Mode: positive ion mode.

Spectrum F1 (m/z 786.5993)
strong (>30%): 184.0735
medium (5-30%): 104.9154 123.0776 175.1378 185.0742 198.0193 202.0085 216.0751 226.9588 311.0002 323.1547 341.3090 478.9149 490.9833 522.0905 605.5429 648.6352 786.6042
phosphatidylcholine; PC 36:2; C44H84NO8P; [M+H]+. It comes off at 386 s.

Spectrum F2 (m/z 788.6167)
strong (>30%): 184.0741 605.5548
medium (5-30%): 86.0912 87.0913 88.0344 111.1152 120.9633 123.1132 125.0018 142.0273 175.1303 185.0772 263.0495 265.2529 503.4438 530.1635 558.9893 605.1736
Fragment formulas: 503.4438 C33H59O3+, 265.2529 C18H33O+, 111.1152 C8H15+. Level 3: PC 36:1 | C44H86NO8P | [M+H]+. Sum composition; the individual chains are not resolved. It comes off at 399 s.

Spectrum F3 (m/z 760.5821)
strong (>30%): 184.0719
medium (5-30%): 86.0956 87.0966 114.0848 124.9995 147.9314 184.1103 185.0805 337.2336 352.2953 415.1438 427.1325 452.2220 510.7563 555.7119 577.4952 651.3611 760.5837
[M+H]+ of PC 34:1, C42H82NO8P (rule-based lipid annotation). Only the total of carbons and double bonds is known. It comes off at 405 s.

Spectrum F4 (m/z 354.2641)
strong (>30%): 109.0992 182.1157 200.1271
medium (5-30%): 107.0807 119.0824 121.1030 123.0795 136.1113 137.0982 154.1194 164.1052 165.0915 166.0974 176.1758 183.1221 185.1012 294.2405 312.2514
Main product ions: 312.2514 C18H34NO3+, 200.1271 C10H18NO3+, 182.1157 C10H16NO2+, 165.0915 C10H13O2+, 164.1052 C10H14NO+, 136.1113 C9H14N+. Ion formula C20H36NO4+; adduct and structure open. It comes off at 416 s.

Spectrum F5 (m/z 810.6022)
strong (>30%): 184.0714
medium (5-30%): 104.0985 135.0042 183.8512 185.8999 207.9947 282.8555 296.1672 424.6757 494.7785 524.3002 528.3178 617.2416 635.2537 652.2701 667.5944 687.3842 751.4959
Level 3: PC 38:4 | C46H84NO8P | [M+H]+. It comes off at 418 s.

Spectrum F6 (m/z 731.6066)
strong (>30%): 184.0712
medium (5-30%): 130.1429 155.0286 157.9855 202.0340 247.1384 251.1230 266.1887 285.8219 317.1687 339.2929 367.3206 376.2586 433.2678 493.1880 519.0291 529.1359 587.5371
Fragments: 376.2586 C19H39NO4P+, 184.0712 C5H15NO4P+, 157.9855 CH5NO6P+. Level 3: SM 36:1;O2 | C41H83N2O6P | [M+H]+. It comes off at 419 s.

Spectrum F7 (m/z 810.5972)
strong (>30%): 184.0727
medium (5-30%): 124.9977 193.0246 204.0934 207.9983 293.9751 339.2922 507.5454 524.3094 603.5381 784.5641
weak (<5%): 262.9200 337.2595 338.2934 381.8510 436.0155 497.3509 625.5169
Assigned ions: 524.3094 C28H47NO6P+, 207.9983 C5H7NO6P+, 193.0246 C6H10O5P+, 184.0727 C5H15NO4P+. Level 3: PC 38:4 | C46H84NO8P | [M+H]+. Only the total of carbons and double bonds is known. It comes off at 448 s.

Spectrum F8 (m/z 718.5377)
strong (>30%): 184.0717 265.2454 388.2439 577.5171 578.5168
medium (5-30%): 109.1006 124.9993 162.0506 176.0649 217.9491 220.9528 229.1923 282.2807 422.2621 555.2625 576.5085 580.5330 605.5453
Main product ions: 577.5171 C37H69O4+, 576.5085 C33H71NO4P+, 184.0717 C5H15NO4P+, 109.1006 C8H13+. Ion formula C39H77NO8P+; adduct and structure open. It comes off at 486 s.

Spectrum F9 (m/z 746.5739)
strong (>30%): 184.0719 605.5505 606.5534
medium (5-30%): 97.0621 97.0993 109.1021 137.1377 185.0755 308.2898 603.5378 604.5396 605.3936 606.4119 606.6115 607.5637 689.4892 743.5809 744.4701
Fragment formulas: 606.5534 C35H77NO4P+, 605.5505 C39H73O4+, 184.0719 C5H15NO4P+. Ion formula C41H81NO8P+; adduct and structure open. It comes off at 617 s.

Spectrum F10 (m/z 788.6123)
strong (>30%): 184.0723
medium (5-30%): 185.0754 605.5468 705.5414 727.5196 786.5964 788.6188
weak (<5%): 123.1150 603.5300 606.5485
Fragment formulas: 605.5468 C39H73O4+, 184.0723 C5H15NO4P+. PC 36:1, C44H86NO8P, [M+H]+; phosphatidylcholine by its class-specific fragments. It comes off at 649 s.

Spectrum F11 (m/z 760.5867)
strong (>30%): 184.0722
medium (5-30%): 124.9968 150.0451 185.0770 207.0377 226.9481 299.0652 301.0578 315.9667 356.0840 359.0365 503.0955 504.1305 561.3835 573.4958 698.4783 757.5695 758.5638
Fragment formulas: 299.0652 C13H16O6P+, 184.0722 C5H15NO4P+. Level 3: PC 34:1 | C42H82NO8P | [M+H]+. It comes off at 726 s.

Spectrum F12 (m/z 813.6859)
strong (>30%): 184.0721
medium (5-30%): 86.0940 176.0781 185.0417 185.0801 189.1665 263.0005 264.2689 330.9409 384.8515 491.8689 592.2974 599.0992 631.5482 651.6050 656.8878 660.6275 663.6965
Assigned ions: 660.6275 C43H82NO3+, 264.2689 C18H34N+, 184.0721 C5H15NO4P+. SM 42:2;O2, C47H93N2O6P, [M+H]+; sphingomyelin by its class-specific fragments. It comes off at 805 s.

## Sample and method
Instrument: maXis
Study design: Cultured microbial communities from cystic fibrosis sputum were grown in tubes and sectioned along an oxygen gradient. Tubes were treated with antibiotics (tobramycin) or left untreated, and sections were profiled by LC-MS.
Sample metadata: run type: blank
Dataset: 3D WinCF Tubes
Keywords: cystic fibrosis
